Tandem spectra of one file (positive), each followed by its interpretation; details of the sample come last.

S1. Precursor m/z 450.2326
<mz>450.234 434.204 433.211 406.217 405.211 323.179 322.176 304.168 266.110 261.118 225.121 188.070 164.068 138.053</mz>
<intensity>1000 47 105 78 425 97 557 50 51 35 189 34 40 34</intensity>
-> C19H33N5NaO6+; most likely C19H33N5O6 as [M+Na]+. No structure assigned. Class: Polypeptides. It comes off at 66 s.
Candidates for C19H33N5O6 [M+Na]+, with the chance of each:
  CC(C)CC(NC(=O)C(C)N)C(=O)N1CCCC1C(=O)NC(CCC(N)=O)C(=O)O (in silico) 0.14
  CCC(C)C(NC(=O)C(C)N)C(=O)N1CCCC1C(=O)NC(CCC(N)=O)C(=O)O (in silico) 0.05
  other 0.81
Fragment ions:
  450.234 C19H33N5NaO6+ precursor
  405.211 C18H30N4NaO5+
  188.070 C11H10NO2+
  164.068 C7H11NNaO2+

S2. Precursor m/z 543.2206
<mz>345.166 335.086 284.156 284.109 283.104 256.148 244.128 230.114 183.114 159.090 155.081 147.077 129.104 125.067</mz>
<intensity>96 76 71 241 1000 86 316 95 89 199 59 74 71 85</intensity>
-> The ion is C28H32N4NaO6+. This ion alone may not settle the call. It comes off at 117 s.
Fragment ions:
  335.086 C18H16NaO5+
  256.148 C8H22N3O6+
  155.081 C7H11N2O2+

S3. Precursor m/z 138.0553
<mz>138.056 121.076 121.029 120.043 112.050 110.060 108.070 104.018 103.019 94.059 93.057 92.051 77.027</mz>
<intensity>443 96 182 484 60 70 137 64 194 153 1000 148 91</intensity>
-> The ion is C7H8NO2+. Class: Benzene and substituted derivatives. It comes off at 49 s.
Fragment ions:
  138.056 C7H8NO2+ precursor
  121.029 C7H5O2+
  120.043 C7H6NO+
  110.060 C6H8NO+
  92.051 C6H6N+

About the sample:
Sample origin: Staphylococcus aureus
Mass spectrometer: impact
Study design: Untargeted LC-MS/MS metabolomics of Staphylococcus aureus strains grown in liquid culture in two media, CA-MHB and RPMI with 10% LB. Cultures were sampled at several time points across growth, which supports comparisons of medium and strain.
Strain: TCH1516
Time: 0.5 h
Medium: RPMI + 10% LB
Method: positive polarity, MS2
Study: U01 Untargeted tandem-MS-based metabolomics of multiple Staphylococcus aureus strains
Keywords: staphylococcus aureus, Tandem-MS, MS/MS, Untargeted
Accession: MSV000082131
